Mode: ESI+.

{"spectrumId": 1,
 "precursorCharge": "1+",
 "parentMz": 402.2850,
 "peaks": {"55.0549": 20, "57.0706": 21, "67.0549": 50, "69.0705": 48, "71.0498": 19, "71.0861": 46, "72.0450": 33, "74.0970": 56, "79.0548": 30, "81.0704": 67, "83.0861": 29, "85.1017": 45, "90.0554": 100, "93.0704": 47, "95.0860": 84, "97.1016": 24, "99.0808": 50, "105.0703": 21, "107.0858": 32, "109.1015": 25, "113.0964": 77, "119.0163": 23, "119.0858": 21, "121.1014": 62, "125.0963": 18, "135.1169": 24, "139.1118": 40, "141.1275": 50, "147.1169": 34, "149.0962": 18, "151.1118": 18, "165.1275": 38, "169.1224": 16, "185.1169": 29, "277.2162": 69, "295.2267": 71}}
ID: Composition C21H40NO6+; not identified further. Estimated probability 0.97. RT 562 s.
Peak assignments: 55.0549 C4H7+; 57.0706 C4H9+; 67.0549 C5H7+; 69.0705 C5H9+; 71.0498 C4H7O+; 71.0861 C5H11+; 72.0450 C3H6NO+; 74.0970 C4H12N+; 79.0548 C6H7+; 81.0704 C6H9+; 83.0861 C6H11+; 85.1017 C6H13+; 90.0554 C3H8NO2+; 93.0704 C7H9+; 95.0860 C7H11+; 97.1016 C7H13+; 99.0808 C6H11O+; 105.0703 C8H9+; 107.0858 C8H11+; 109.1015 C8H13+; 113.0964 C7H13O+; 119.0858 C9H11+; 121.1014 C9H13+; 125.0963 C8H13O+; 135.1169 C10H15+; 139.1118 C9H15O+; 141.1275 C9H17O+; 147.1169 C11H15+; 149.0962 C10H13O+; 151.1118 C10H15O+; 165.1275 C11H17O+; 169.1224 C10H17O2+; 185.1169 C10H17O3+; 277.2162 C18H29O2+; 295.2267 C18H31O3+

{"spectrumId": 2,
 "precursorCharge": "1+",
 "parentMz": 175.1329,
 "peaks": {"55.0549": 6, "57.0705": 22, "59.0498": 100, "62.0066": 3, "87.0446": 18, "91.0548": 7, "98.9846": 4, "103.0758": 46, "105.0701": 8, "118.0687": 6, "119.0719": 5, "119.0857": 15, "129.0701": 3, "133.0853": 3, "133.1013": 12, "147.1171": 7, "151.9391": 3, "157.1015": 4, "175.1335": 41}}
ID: Composition C9H19O3+; not identified further. Estimated probability 1.00. RT 563 s.
Peak assignments: 55.0549 C4H7+; 57.0705 C4H9+; 59.0498 C3H7O+; 87.0446 C4H7O2+ (loss of C5H12O); 91.0548 C7H7+ (loss of C2H12O3); 103.0758 C5H11O2+ (loss of C4H8O); 105.0701 C8H9+ (loss of CH10O3); 175.1335 precursor

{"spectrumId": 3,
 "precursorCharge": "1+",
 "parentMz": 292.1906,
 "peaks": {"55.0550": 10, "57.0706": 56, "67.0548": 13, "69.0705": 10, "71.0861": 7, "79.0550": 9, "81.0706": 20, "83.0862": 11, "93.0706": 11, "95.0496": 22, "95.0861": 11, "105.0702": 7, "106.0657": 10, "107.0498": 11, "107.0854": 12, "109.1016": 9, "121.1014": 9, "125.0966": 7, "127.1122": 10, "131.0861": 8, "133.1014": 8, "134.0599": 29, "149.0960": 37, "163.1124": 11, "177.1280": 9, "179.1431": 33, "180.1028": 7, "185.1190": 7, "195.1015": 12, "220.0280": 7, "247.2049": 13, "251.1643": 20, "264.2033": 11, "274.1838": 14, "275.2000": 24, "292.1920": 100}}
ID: Composition C17H26NO3+; not identified further. Estimated probability 0.97. RT 563 s.
Peak assignments: 55.0550 C4H7+; 57.0706 C4H9+; 67.0548 C5H7+; 69.0705 C5H9+; 71.0861 C5H11+; 79.0550 C6H7+; 81.0706 C6H9+; 83.0862 C6H11+; 93.0706 C7H9+; 95.0496 C6H7O+; 95.0861 C7H11+; 105.0702 C8H9+; 106.0657 C7H8N+; 107.0498 C7H7O+; 107.0854 C8H11+; 109.1016 C8H13+; 121.1014 C9H13+; 125.0966 C8H13O+; 127.1122 C8H15O+; 131.0861 C10H11+; 133.1014 C10H13+; 134.0599 C8H8NO+; 149.0960 C10H13O+; 163.1124 C11H15O+; 177.1280 C12H17O+; 179.1431 C12H19O+; 180.1028 C10H14NO2+; 195.1015 C11H15O3+ (loss of C6H11N); 251.1643 C15H23O3+ (loss of C2H3N); 292.1920 precursor

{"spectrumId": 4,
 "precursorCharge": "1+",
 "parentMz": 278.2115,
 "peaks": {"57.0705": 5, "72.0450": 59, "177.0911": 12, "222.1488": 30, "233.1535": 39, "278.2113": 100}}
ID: Composition C17H28NO2+; not identified further. Class: Benzene and substituted derivatives. Estimated probability 1.00. RT 563 s.
Peak assignments: 57.0705 C4H9+; 72.0450 C3H6NO+; 177.0911 C11H13O2+; 222.1488 C13H20NO2+ (loss of C4H8); 233.1535 C15H21O2+ (loss of C2H7N); 278.2113 precursor

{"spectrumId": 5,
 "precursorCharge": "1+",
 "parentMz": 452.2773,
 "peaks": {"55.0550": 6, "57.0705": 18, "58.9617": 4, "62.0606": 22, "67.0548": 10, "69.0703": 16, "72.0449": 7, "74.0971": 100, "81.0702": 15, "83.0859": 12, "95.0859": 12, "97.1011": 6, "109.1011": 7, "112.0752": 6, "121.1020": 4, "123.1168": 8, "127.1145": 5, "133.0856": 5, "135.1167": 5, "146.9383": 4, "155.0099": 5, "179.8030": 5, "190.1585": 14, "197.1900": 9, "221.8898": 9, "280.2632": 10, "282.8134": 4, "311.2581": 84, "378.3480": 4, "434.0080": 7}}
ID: Lipid: LPE 16:1 (C21H42NO7P, [M+H]+). RT 563 s.
Peak assignments: 55.0550 C4H7+; 57.0705 C4H9+; 62.0606 C2H8NO+; 67.0548 C5H7+; 69.0703 C5H9+; 72.0449 C3H6NO+; 74.0971 C4H12N+; 81.0702 C6H9+; 83.0859 C6H11+; 95.0859 C7H11+; 97.1011 C7H13+; 109.1011 C8H13+; 112.0752 C6H10NO+; 121.1020 C9H13+; 123.1168 C9H15+; 133.0856 C6H13O3+; 135.1167 C10H15+; 155.0099 C3H8O5P+; 197.1900 C13H25O+; 311.2581 C19H35O3+

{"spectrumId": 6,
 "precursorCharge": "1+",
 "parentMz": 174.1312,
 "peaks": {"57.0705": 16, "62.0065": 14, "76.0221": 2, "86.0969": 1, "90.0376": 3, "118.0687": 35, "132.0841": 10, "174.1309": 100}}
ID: Likely formula C9H19NS ([M+H]+, ion C9H20NS+). Estimated probability 0.92. RT 564 s.
Peak assignments: 57.0705 C4H9+; 62.0065 CH4NS+; 76.0221 C2H6NS+ (loss of C7H14); 90.0376 C3H8NS+ (loss of C6H12); 118.0687 C5H12NS+ (loss of C4H8); 132.0841 C6H14NS+ (loss of C3H6); 174.1309 precursor
Chance of each structure for C9H19NS [M+H]+: N,N-dibutylmethanethioamide, CCCCN(C=S)CCCC, p=0.22; something else, p=0.78

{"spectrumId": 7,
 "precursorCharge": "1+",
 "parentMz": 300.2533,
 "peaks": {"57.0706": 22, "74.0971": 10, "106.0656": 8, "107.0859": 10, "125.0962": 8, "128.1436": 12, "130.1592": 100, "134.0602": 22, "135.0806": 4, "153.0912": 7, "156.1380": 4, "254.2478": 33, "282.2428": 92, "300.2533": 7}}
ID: Likely formula C17H33NO3 ([M+H]+, ion C17H34NO3+). Class: Fatty Acyls. Estimated probability 0.96. RT 564 s.
Peak assignments: 57.0706 C4H9+; 74.0971 C4H12N+; 106.0656 C7H8N+; 107.0859 C8H11+; 125.0962 C8H13O+; 128.1436 C8H18N+; 130.1592 C8H20N+; 135.0806 C9H11O+; 153.0912 C9H13O2+; 254.2478 C16H32NO+ (loss of CH2O2); 282.2428 C17H32NO2+ (loss of H2O); 300.2533 precursor
Chance of each structure for C17H33NO3 [M+H]+: 9-(octylamino)-9-oxononanoic acid, CCCCCCCCNC(=O)CCCCCCCC(=O)O, p=0.30; CCCCN(CCCC)C(=O)CCCCCCCC(=O)O (in silico), p=0.09; something else, p=0.61

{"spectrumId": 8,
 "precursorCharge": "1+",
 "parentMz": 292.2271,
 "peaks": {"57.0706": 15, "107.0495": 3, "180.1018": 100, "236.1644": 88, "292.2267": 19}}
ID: Likely formula C18H29NO2 ([M+H]+, ion C18H30NO2+). Class: Benzene and substituted derivatives. Estimated probability 0.98. RT 565 s.
Peak assignments: 57.0706 C4H9+; 180.1018 C10H14NO2+; 236.1644 C14H22NO2+ (loss of C4H8); 292.2267 precursor
Chance of each structure for C18H29NO2 [M+H]+: 3-(3,5-ditert-butyl-4-hydroxyphenyl)-2-methylpropanamide, CC(Cc1cc(C(C)(C)C)c(O)c(C(C)(C)C)c1)C(N)=O, p=0.13; something else, p=0.87

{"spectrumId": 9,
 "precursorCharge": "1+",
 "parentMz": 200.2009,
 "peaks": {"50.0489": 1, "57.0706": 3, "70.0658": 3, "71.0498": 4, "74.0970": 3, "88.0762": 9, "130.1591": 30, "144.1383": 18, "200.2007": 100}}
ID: Likely formula C12H25NO ([M+H]+, ion C12H26NO+). Estimated probability 0.99. RT 566 s.
Peak assignments: 57.0706 C4H9+; 70.0658 C4H8N+; 71.0498 C4H7O+; 74.0970 C4H12N+; 88.0762 C4H10NO+; 130.1591 C8H20N+ (loss of C4H6O); 144.1383 C8H18NO+ (loss of C4H8); 200.2007 precursor
Chance of each structure for C12H25NO [M+H]+: N,N-dibutylbutanamide, CCCCN(CCCC)C(=O)CCC, p=0.47; something else, p=0.53

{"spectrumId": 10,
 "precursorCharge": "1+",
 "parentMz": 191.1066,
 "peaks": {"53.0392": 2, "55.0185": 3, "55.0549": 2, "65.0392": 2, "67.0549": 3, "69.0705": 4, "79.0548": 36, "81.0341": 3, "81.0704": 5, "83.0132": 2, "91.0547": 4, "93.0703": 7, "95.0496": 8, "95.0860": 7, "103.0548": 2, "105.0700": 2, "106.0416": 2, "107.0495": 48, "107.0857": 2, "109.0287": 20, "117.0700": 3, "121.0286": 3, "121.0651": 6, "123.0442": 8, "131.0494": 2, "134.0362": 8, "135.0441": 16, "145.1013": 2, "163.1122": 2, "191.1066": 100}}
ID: Composition C12H15O2+; not identified further. Estimated probability 0.99. RT 567 s.
Peak assignments: 55.0185 C3H3O+; 55.0549 C4H7+; 67.0549 C5H7+; 69.0705 C5H9+; 79.0548 C6H7+; 81.0341 C5H5O+; 81.0704 C6H9+; 83.0132 C4H3O2+; 91.0547 C7H7+; 93.0703 C7H9+ (loss of C5H6O2); 95.0496 C6H7O+ (loss of C6H8O); 95.0860 C7H11+ (loss of C5H4O2); 103.0548 C8H7+ (loss of C4H8O2); 105.0700 C8H9+ (loss of C4H6O2); 107.0495 C7H7O+ (loss of C5H8O); 109.0287 C6H5O2+ (loss of C6H10); 117.0700 C9H9+ (loss of C3H6O2); 121.0286 C7H5O2+ (loss of C5H10); 121.0651 C8H9O+ (loss of C4H6O); 123.0442 C7H7O2+ (loss of C5H8); 134.0362 C8H6O2+•; 135.0441 C8H7O2+ (loss of C4H8); 145.1013 C11H13+ (loss of CH2O2); 191.1066 precursor

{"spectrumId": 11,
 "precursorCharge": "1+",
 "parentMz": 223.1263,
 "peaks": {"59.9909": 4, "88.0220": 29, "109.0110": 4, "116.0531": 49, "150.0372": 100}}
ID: Likely formula C12H18N2S ([M+H]+, ion C12H19N2S+). Class: Benzene and substituted derivatives. Estimated probability 0.94. RT 568 s.
Peak assignments: 88.0220 C3H6NS+; 109.0110 C6H5S+; 116.0531 C5H10NS+; 150.0372 C8H8NS+ (loss of C4H11N)
Chance of each structure for C12H18N2S [M+H]+: CCN(CC)C(=S)N(C)c1ccccc1 (in silico), p=0.17; something else, p=0.83

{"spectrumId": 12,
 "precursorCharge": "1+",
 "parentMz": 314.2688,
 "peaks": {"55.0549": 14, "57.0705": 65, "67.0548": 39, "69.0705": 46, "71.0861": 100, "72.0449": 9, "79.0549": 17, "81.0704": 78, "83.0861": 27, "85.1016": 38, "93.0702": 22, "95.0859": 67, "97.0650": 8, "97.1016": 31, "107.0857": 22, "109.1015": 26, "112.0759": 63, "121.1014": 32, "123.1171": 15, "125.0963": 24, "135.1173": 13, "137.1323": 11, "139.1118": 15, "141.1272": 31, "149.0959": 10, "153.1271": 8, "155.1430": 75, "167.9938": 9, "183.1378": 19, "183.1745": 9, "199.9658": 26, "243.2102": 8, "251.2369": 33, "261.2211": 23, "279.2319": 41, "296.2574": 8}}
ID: Composition C18H36NO3+; not identified further. Estimated probability 1.00. RT 568 s.
Peak assignments: 55.0549 C4H7+; 57.0705 C4H9+; 67.0548 C5H7+; 69.0705 C5H9+; 71.0861 C5H11+; 79.0549 C6H7+; 81.0704 C6H9+; 83.0861 C6H11+; 85.1016 C6H13+; 93.0702 C7H9+; 95.0859 C7H11+; 97.0650 C6H9O+; 97.1016 C7H13+; 107.0857 C8H11+; 109.1015 C8H13+; 121.1014 C9H13+; 123.1171 C9H15+; 125.0963 C8H13O+; 135.1173 C10H15+; 137.1323 C10H17+; 139.1118 C9H15O+; 141.1272 C9H17O+; 149.0959 C10H13O+; 153.1271 C10H17O+; 155.1430 C10H19O+; 183.1378 C11H19O2+; 183.1745 C12H23O+; 251.2369 C17H31O+ (loss of CH5NO2); 261.2211 C18H29O+ (loss of 2 H2O + NH3); 279.2319 C18H31O2+ (loss of H2O + NH3)

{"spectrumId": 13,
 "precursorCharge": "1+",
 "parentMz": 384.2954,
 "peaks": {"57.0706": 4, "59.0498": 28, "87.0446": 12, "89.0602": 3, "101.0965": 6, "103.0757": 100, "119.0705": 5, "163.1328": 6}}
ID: Likely formula C18H38O7 ([M+NH4]+, ion C18H42NO7+). Class: Organooxygen compounds. Estimated probability 0.94. RT 568 s.
Peak assignments: 57.0706 C4H9+; 59.0498 C3H7O+; 87.0446 C4H7O2+; 101.0965 C6H13O+; 103.0757 C5H11O2+; 119.0705 C5H11O3+; 163.1328 C8H19O3+
Chance of each structure for C18H38O7 [M+NH4]+: CCCCOCCOCCOCOCOCCOCCOCCCC (in silico), p=0.21; something else, p=0.79

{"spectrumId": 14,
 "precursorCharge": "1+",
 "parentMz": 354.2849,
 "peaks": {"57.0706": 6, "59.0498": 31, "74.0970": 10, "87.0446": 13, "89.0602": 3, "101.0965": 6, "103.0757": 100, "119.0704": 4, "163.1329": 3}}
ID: Likely formula C17H36O6 ([M+NH4]+, ion C17H40NO6+). Class: Organooxygen compounds. Estimated probability 0.95. RT 569 s.
Peak assignments: 57.0706 C4H9+; 59.0498 C3H7O+; 87.0446 C4H7O2+; 101.0965 C6H13O+; 103.0757 C5H11O2+; 119.0704 C5H11O3+
Chance of each structure for C17H36O6 [M+NH4]+: CCCCOCCOCCOCOCCOCCOCCCC, p=0.42; something else, p=0.58

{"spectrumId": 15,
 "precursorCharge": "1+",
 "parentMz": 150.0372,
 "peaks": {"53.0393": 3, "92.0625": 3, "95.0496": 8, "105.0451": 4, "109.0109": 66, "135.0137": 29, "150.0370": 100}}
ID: Composition C8H8NS+; not identified further. Possibly formed in the source. Estimated probability 1.00. RT 569 s.
Peak assignments: 53.0393 C4H5+ (loss of C4H3NS); 109.0109 C6H5S+ (loss of C2H3N); 135.0137 C7H5NS+•; 150.0370 precursor

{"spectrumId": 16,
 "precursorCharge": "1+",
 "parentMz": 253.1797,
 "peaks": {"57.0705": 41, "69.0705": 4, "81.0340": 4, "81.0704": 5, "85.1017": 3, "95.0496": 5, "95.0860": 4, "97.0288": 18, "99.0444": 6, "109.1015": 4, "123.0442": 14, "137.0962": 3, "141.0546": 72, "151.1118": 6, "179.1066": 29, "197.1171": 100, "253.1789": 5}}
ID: Likely formula C15H24O3 ([M+H]+, ion C15H25O3+). Estimated probability 0.95. RT 571 s.
Peak assignments: 57.0705 C4H9+; 81.0704 C6H9+; 95.0496 C6H7O+; 95.0860 C7H11+; 97.0288 C5H5O2+; 99.0444 C5H7O2+; 123.0442 C7H7O2+; 141.0546 C7H9O3+; 151.1118 C10H15O+; 179.1066 C11H15O2+ (loss of C4H10O); 197.1171 C11H17O3+ (loss of C4H8); 253.1789 precursor
Chance of each structure for C15H24O3 [M+H]+: 5,7-ditert-butyl-8-oxabicyclo[3.2.1]octane-3,6-dione, CC(C)(C)C1C(=O)C2(C(C)(C)C)CC(=O)CC1O2, p=0.09; CC(C)(C)CC(=O)C=CC=CC(=O)OC(C)(C)C (in silico), p=0.04; something else, p=0.87

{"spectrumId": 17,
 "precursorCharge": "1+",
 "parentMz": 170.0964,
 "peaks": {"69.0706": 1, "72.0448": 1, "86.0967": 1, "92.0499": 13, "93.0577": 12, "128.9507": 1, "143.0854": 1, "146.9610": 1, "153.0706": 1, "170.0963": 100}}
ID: Composition C12H12N+; not identified further. Class: Benzene and substituted derivatives. Estimated probability 1.00. RT 572 s.
Peak assignments: 92.0499 C6H6N+ (loss of C6H6); 93.0577 C6H7N+•; 143.0854 C11H11+ (loss of HCN); 153.0706 C12H9+ (loss of NH3); 170.0963 precursor

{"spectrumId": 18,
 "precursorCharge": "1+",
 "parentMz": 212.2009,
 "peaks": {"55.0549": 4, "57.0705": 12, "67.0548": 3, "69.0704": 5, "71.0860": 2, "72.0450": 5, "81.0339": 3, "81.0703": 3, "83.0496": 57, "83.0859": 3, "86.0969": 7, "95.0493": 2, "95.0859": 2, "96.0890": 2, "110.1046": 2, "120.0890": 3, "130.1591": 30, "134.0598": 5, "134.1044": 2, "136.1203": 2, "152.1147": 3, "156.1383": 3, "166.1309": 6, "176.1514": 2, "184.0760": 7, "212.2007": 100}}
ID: Likely formula C13H25NO ([M+H]+, ion C13H26NO+). Estimated probability 0.98. RT 574 s.
Peak assignments: 55.0549 C4H7+; 57.0705 C4H9+; 67.0548 C5H7+; 69.0704 C5H9+; 71.0860 C5H11+; 72.0450 C3H6NO+; 81.0339 C5H5O+; 81.0703 C6H9+; 83.0496 C5H7O+; 83.0859 C6H11+; 86.0969 C5H12N+; 130.1591 C8H20N+ (loss of C5H6O); 156.1383 C9H18NO+ (loss of C4H8); 212.2007 precursor

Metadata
Mass spectrometer: Q Exactive HF
Preparation in this study: Culture supernatant extracted by solid phase extraction (PPL); untargeted LC-MS/MS on Q Exactive HF.
Extract: solid phase extraction (PPL)
Material: culture supernatant
Project: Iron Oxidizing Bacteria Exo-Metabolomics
